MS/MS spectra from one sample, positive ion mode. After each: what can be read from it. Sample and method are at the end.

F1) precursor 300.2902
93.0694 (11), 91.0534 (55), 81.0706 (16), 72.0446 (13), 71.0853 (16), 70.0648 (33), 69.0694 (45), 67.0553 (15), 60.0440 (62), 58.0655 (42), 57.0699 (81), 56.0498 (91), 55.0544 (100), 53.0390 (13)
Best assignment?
Ion formula C18H38NO2+; adduct and structure open. (p = 1.00). tR 1.5 min.
Fragment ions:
93.0694 = C7H9+
91.0534 = C7H7+
81.0706 = C6H9+
72.0446 = C3H6NO+
71.0853 = C5H11+
70.0648 = C4H8N+
69.0694 = C5H9+
60.0440 = C2H6NO+
58.0655 = C3H8N+
57.0699 = C4H9+
56.0498 = C3H6N+
55.0544 = C4H7+
53.0390 = C4H5+

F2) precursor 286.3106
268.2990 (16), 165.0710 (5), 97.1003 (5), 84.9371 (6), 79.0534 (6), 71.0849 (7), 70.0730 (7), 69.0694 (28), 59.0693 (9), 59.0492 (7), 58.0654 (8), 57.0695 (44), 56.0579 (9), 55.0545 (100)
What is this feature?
Likely formula C18H39NO ([M+H]+, ion C18H40NO+). (p = 0.95). tR 2.0 min.
Fragment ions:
268.2990 = C18H38N+ (loss of H2O)
97.1003 = C7H13+
71.0849 = C5H11+
69.0694 = C5H9+
59.0492 = C3H7O+
58.0654 = C3H8N+
57.0695 = C4H9+
55.0545 = C4H7+

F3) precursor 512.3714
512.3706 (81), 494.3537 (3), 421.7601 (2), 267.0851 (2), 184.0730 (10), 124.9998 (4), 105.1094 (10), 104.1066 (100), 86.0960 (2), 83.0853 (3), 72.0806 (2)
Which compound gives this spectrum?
Ion formula C25H55NO7P+; adduct and structure open. Class: Glycerophospholipids. (p = 0.94). tR 2.2 min.
Fragment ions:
512.3706 = C25H55NO7P+ (precursor)
104.1066 = C5H14NO+

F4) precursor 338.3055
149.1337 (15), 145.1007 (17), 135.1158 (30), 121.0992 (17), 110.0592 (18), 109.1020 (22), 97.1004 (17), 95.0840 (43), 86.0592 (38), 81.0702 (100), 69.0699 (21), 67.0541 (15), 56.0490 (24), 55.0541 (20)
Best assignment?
Ion formula C21H40NO2+; adduct and structure open. (p = 0.98). tR 1.8 min.
Fragment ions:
145.1007 = C11H13+
135.1158 = C10H15+
110.0592 = C6H8NO+
97.1004 = C7H13+
86.0592 = C4H8NO+
81.0702 = C6H9+
69.0699 = C5H9+
67.0541 = C5H7+
56.0490 = C3H6N+
55.0541 = C4H7+

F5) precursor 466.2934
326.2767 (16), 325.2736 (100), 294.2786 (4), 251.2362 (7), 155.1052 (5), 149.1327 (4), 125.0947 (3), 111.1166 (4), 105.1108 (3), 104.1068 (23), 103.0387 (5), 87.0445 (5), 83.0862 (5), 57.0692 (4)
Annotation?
Lipid: LPE 17:1 (C22H44NO7P, [M+H]+). tR 1.8 min.
Fragment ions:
325.2736 = C20H37O3+
294.2786 = C19H36NO+
251.2362 = C17H31O+
155.1052 = C9H15O2+
111.1166 = C8H15+
103.0387 = C4H7O3+
87.0445 = C4H7O2+
83.0862 = C6H11+
57.0692 = C4H9+

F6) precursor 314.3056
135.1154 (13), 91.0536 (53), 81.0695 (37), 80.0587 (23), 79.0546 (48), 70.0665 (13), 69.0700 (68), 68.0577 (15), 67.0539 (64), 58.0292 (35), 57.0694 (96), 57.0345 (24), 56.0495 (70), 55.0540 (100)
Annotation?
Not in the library, but it fragments like SPB 18:1;O2 offset by +14.0157 = +CH2. Likely C19H39NO2, observed as [M+H]+. The formula is firmer than the structure. tR 1.5 min.
Fragment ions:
91.0536 = C7H7+
81.0695 = C6H9+
79.0546 = C6H7+
69.0700 = C5H9+
67.0539 = C5H7+
58.0292 = C2H4NO+
57.0694 = C4H9+
56.0495 = C3H6N+
55.0540 = C4H7+

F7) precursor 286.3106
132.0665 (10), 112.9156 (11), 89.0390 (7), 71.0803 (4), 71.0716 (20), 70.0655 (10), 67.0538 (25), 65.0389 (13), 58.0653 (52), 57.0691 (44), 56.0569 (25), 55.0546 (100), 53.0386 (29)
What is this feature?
Ion formula probably C18H40NO+. (p = 0.81). tR 1.9 min.
Fragment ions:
70.0655 = C4H8N+
67.0538 = C5H7+
58.0653 = C3H8N+
57.0691 = C4H9+
55.0546 = C4H7+
53.0386 = C4H5+

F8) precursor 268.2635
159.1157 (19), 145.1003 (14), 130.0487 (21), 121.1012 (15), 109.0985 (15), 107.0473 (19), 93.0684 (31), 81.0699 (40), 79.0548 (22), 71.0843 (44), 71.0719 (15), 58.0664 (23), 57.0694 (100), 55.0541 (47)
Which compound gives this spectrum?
Ion formula C17H34NO+; adduct and structure open. (p = 0.97). tR 1.0 min.
Fragment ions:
121.1012 = C9H13+
81.0699 = C6H9+
79.0548 = C6H7+
57.0694 = C4H9+
55.0541 = C4H7+

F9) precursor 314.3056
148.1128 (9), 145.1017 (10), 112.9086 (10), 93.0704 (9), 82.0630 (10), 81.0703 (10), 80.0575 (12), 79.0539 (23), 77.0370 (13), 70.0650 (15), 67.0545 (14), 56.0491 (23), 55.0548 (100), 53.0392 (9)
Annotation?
Ion formula C19H40NO2+; adduct and structure open. (p = 0.97). tR 1.6 min.
Fragment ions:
93.0704 = C7H9+
81.0703 = C6H9+
79.0539 = C6H7+
67.0545 = C5H7+
55.0548 = C4H7+
53.0392 = C4H5+

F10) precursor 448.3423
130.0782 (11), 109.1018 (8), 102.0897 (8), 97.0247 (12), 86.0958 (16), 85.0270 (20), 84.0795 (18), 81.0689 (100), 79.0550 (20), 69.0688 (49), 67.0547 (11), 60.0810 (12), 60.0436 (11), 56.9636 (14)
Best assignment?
Ion formula C27H46NO4+; adduct and structure open. (p = 0.99). tR 2.1 min.
Fragment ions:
130.0782 = C10H10+•
86.0958 = C5H12N+
81.0689 = C6H9+
69.0688 = C5H9+
67.0547 = C5H7+
60.0810 = C3H10N+
60.0436 = C2H6NO+

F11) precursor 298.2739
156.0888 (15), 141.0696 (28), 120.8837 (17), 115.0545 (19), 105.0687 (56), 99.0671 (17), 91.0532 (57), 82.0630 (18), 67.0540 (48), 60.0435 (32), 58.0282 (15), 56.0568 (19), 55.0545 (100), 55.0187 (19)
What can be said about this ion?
Ion formula C18H36NO2+; adduct and structure open. (p = 0.99). tR 0.9 min.
Fragment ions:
105.0687 = C8H9+
91.0532 = C7H7+
67.0540 = C5H7+
60.0435 = C2H6NO+
58.0282 = C2H4NO+
55.0545 = C4H7+

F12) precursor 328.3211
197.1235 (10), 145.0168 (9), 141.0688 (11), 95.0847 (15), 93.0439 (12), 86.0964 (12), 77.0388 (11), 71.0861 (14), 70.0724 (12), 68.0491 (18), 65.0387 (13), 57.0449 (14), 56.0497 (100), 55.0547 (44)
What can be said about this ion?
Ion formula C20H42NO2+; adduct and structure open. (p = 1.00). tR 2.1 min.
Fragment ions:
95.0847 = C7H11+
86.0964 = C5H12N+
77.0388 = C6H5+
71.0861 = C5H11+
68.0491 = C4H6N+
65.0387 = C5H5+
56.0497 = C3H6N+
55.0547 = C4H7+
Structure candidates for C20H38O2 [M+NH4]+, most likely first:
oleyl acetate, CCCCCCCCC=CCCCCCCCCOC(C)=O: 9%
Vaccenyl acetate, CCCCCCC=CCCCCCCCCCCOC(C)=O: 5%
cyclobutyl hexadecanoate, CCCCCCCCCCCCCCCC(=O)OC1CCC1: 4%
other: 82%

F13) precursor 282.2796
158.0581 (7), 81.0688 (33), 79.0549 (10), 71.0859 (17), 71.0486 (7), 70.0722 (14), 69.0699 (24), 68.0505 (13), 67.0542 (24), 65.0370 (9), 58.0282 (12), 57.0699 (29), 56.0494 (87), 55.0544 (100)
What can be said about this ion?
Ion formula C18H36NO+; adduct and structure open. (p = 0.99). tR 1.2 min.
Fragment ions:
81.0688 = C6H9+
79.0549 = C6H7+
71.0859 = C5H11+
71.0486 = C4H7O+
69.0699 = C5H9+
67.0542 = C5H7+
58.0282 = C2H4NO+
57.0699 = C4H9+
56.0494 = C3H6N+
55.0544 = C4H7+

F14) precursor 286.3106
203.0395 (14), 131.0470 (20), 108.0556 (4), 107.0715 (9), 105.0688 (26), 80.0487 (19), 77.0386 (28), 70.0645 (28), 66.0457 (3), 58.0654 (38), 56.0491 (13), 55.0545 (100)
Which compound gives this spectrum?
Ion formula probably C18H40NO+. (p = 0.73). tR 2.0 min.
Fragment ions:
70.0645 = C4H8N+
58.0654 = C3H8N+
56.0491 = C3H6N+
55.0545 = C4H7+

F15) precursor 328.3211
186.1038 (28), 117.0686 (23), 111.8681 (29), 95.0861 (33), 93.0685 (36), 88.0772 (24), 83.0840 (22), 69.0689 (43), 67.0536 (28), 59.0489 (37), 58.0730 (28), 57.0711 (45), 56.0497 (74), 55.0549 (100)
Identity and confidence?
Ion formula C20H42NO2+; adduct and structure open. (p = 0.99). tR 2.1 min.
Fragment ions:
95.0861 = C7H11+
69.0689 = C5H9+
67.0536 = C5H7+
59.0489 = C3H7O+
55.0549 = C4H7+

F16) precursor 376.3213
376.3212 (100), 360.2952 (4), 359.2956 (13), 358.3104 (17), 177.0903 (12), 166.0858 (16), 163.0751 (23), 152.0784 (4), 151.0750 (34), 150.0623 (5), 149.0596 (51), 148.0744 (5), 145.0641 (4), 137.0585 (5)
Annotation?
Ion formula C24H42NO2+; adduct and structure open. Class: Carboxylic acids and derivatives. (p = 1.00). tR 2.1 min.
Fragment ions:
376.3212 = C24H42NO2+ (precursor)
358.3104 = C24H40NO+ (loss of H2O)
177.0903 = C11H13O2+
166.0858 = C9H12NO2+
163.0751 = C10H11O2+
151.0750 = C9H11O2+
149.0596 = C9H9O2+
148.0744 = C9H10NO+
145.0641 = C10H9O+
137.0585 = C8H9O2+

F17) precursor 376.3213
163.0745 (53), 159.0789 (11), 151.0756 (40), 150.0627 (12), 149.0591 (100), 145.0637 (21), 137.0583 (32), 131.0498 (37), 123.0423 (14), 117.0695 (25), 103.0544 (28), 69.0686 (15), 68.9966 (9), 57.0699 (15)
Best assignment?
Ion formula C24H42NO2+; adduct and structure open. (p = 1.00). tR 1.9 min.
Fragment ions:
163.0745 = C10H11O2+
151.0756 = C9H11O2+
149.0591 = C9H9O2+
145.0637 = C10H9O+
137.0583 = C8H9O2+
117.0695 = C9H9+
103.0544 = C8H7+
68.9966 = C3HO2+
57.0699 = C4H9+

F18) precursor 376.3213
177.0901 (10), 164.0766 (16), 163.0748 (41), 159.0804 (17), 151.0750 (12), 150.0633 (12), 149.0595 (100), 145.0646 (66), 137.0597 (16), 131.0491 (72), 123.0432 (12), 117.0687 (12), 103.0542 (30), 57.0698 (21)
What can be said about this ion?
Ion formula C24H42NO2+; adduct and structure open. (p = 1.00). tR 1.9 min.
Fragment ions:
177.0901 = C11H13O2+
163.0748 = C10H11O2+
159.0804 = C11H11O+
151.0750 = C9H11O2+
149.0595 = C9H9O2+
145.0646 = C10H9O+
137.0597 = C8H9O2+
131.0491 = C9H7O+
123.0432 = C7H7O2+
117.0687 = C9H9+
103.0542 = C8H7+
57.0698 = C4H9+

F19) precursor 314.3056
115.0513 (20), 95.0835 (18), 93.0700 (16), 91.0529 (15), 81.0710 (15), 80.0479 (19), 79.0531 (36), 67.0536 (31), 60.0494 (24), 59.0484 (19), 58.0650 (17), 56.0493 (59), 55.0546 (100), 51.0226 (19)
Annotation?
Ion formula C19H40NO2+; adduct and structure open. (p = 0.98). tR 1.6 min.
Fragment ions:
93.0700 = C7H9+
91.0529 = C7H7+
79.0531 = C6H7+
67.0536 = C5H7+
59.0484 = C3H7O+
58.0650 = C3H8N+
56.0493 = C3H6N+
55.0546 = C4H7+
51.0226 = C4H3+

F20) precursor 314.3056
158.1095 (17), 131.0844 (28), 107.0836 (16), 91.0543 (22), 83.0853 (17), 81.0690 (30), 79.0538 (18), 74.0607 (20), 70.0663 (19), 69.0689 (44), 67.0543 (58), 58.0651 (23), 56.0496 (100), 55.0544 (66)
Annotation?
Ion formula C19H40NO2+; adduct and structure open. (p = 1.00). tR 1.6 min.
Fragment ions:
91.0543 = C7H7+
83.0853 = C6H11+
81.0690 = C6H9+
79.0538 = C6H7+
74.0607 = C3H8NO+
69.0689 = C5H9+
67.0543 = C5H7+
58.0651 = C3H8N+
56.0496 = C3H6N+
55.0544 = C4H7+

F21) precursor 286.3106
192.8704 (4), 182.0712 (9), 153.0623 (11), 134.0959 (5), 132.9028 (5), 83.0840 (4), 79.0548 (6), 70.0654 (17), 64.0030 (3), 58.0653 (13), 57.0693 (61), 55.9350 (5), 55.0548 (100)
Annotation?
Likely formula C18H39NO ([M+H]+, ion C18H40NO+). (p = 0.93). tR 1.9 min.
Fragment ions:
70.0654 = C4H8N+
58.0653 = C3H8N+
57.0693 = C4H9+
55.0548 = C4H7+

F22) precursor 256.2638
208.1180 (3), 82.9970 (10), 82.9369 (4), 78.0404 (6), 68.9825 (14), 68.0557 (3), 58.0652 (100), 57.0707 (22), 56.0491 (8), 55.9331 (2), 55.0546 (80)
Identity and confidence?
Ion formula C16H34NO+; adduct and structure open. (p = 0.99). tR 1.4 min.
Fragment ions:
58.0652 = C3H8N+
56.0491 = C3H6N+
55.0546 = C4H7+
Structure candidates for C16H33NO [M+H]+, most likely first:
1-(dimethylamino)tetradecan-3-one, CCCCCCCCCCCC(=O)CCN(C)C: 14%
other: 86%

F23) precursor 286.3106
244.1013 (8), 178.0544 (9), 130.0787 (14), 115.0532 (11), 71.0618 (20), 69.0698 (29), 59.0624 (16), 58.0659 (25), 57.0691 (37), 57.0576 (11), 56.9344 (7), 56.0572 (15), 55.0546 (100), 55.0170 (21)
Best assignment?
Likely formula C18H39NO ([M+H]+, ion C18H40NO+). (p = 0.92). tR 2.0 min.
Fragment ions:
69.0698 = C5H9+
58.0659 = C3H8N+
57.0691 = C4H9+
55.0546 = C4H7+

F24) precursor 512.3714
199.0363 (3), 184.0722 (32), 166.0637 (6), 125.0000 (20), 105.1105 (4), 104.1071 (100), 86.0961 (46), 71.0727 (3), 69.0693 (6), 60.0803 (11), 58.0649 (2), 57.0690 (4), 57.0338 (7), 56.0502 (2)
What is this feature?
Ion formula C25H55NO7P+; adduct and structure open. Class: Glycerophospholipids. (p = 0.94). tR 2.2 min.
Fragment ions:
125.0000 = C2H6O4P+
104.1071 = C5H14NO+
86.0961 = C5H12N+
69.0693 = C5H9+
60.0803 = C3H10N+
57.0690 = C4H9+
57.0338 = C3H5O+

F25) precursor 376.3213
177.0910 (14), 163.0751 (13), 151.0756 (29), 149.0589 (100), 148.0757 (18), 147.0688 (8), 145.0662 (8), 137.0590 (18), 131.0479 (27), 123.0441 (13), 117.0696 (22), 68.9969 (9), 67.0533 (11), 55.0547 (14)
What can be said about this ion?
Likely formula C24H41NO2 ([M+H]+, ion C24H42NO2+). (p = 0.93). tR 2.0 min.
Fragment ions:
177.0910 = C11H13O2+
163.0751 = C10H11O2+
151.0756 = C9H11O2+
149.0589 = C9H9O2+
148.0757 = C9H10NO+
137.0590 = C8H9O2+
131.0479 = C9H7O+
123.0441 = C7H7O2+
117.0696 = C9H9+
68.9969 = C3HO2+
67.0533 = C5H7+
55.0547 = C4H7+
Structure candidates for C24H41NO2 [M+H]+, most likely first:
CCCCCCCCCCCCCCCC1NCCc2cc(O)c(O)cc21 (in silico): 12%
CCCCCCCCCCCCCCCCNC(C(=O)O)c1ccccc1: 3%
other: 85%

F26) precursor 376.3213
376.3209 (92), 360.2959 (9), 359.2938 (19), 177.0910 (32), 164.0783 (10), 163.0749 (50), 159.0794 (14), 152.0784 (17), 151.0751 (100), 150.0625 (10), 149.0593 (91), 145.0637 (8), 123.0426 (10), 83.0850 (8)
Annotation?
Ion formula C24H42NO2+; adduct and structure open. Class: Carboxylic acids and derivatives. (p = 1.00). tR 1.9 min.
Fragment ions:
376.3209 = C24H42NO2+ (precursor)
359.2938 = C24H39O2+ (loss of NH3)
177.0910 = C11H13O2+
163.0749 = C10H11O2+
159.0794 = C11H11O+
151.0751 = C9H11O2+
149.0593 = C9H9O2+
145.0637 = C10H9O+
83.0850 = C6H11+

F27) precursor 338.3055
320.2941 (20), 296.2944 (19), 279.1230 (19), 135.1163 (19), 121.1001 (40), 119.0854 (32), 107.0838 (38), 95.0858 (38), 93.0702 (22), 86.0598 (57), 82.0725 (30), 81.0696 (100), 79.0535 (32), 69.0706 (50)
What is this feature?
Ion formula C21H40NO2+; adduct and structure open. (p = 0.99). tR 1.9 min.
Fragment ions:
320.2941 = C21H38NO+ (loss of H2O)
296.2944 = C19H38NO+ (loss of C2H2O)
135.1163 = C10H15+
121.1001 = C9H13+
119.0854 = C9H11+
95.0858 = C7H11+
93.0702 = C7H9+
86.0598 = C4H8NO+
81.0696 = C6H9+
79.0535 = C6H7+
69.0706 = C5H9+

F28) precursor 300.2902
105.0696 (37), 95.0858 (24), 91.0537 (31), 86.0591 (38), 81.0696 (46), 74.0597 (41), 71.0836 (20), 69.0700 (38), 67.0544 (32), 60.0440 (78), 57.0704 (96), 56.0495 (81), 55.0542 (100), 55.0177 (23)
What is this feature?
Ion formula C18H38NO2+; adduct and structure open. (p = 1.00). tR 1.7 min.
Fragment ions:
105.0696 = C8H9+
95.0858 = C7H11+
91.0537 = C7H7+
86.0591 = C4H8NO+
81.0696 = C6H9+
74.0597 = C3H8NO+
69.0700 = C5H9+
67.0544 = C5H7+
60.0440 = C2H6NO+
57.0704 = C4H9+
56.0495 = C3H6N+
55.0542 = C4H7+
55.0177 = C3H3O+

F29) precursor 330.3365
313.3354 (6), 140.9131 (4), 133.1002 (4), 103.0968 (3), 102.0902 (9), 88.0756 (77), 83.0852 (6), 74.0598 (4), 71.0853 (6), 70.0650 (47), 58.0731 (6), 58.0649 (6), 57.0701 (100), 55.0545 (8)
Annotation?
Ion formula C20H44NO2+; adduct and structure open. (p = 0.97). tR 1.8 min.
Fragment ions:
83.0852 = C6H11+
71.0853 = C5H11+
57.0701 = C4H9+
55.0545 = C4H7+

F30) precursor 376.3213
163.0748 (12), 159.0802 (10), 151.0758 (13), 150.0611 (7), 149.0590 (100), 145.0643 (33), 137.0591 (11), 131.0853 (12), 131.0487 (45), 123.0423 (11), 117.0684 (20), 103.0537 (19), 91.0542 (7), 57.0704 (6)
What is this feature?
Ion formula C24H42NO2+; adduct and structure open. (p = 1.00). tR 1.9 min.
Fragment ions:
163.0748 = C10H11O2+
159.0802 = C11H11O+
151.0758 = C9H11O2+
149.0590 = C9H9O2+
145.0643 = C10H9O+
137.0591 = C8H9O2+
131.0853 = C10H11+
131.0487 = C9H7O+
103.0537 = C8H7+
91.0542 = C7H7+
57.0704 = C4H9+

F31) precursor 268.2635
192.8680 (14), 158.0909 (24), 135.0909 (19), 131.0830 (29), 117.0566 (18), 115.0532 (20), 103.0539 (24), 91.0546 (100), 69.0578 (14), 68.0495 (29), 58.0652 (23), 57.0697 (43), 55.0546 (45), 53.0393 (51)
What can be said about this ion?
Ion formula C17H34NO+; adduct and structure open. (p = 0.96). tR 1.0 min.
Fragment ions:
91.0546 = C7H7+
68.0495 = C4H6N+
58.0652 = C3H8N+
57.0697 = C4H9+
55.0546 = C4H7+
53.0393 = C4H5+

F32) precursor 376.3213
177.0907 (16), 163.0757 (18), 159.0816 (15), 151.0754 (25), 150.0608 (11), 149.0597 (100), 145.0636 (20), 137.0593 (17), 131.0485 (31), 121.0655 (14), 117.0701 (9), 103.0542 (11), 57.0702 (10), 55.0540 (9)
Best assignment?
Ion formula C24H42NO2+; adduct and structure open. (p = 1.00). tR 2.0 min.
Fragment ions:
177.0907 = C11H13O2+
163.0757 = C10H11O2+
151.0754 = C9H11O2+
149.0597 = C9H9O2+
145.0636 = C10H9O+
137.0593 = C8H9O2+
131.0485 = C9H7O+
117.0701 = C9H9+
103.0542 = C8H7+
57.0702 = C4H9+
55.0540 = C4H7+

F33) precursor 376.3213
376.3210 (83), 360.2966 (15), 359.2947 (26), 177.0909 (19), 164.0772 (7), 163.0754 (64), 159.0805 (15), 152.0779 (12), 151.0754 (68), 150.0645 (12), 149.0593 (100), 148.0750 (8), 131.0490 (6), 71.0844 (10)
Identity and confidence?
Ion formula C24H42NO2+; adduct and structure open. Class: Carboxylic acids and derivatives. (p = 1.00). tR 1.9 min.
Fragment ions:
376.3210 = C24H42NO2+ (precursor)
359.2947 = C24H39O2+ (loss of NH3)
177.0909 = C11H13O2+
163.0754 = C10H11O2+
159.0805 = C11H11O+
151.0754 = C9H11O2+
149.0593 = C9H9O2+
148.0750 = C9H10NO+
131.0490 = C9H7O+
71.0844 = C5H11+

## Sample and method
Source: Tunicata
Mass spectrometer: 6545 Q-TOF LC/MS
Study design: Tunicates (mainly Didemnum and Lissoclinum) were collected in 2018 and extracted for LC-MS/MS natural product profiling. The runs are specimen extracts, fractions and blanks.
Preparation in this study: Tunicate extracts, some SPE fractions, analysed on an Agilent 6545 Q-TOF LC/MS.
Method: Agilent 6545 Q-TOF LC/MS
Material: tunicate
Dataset: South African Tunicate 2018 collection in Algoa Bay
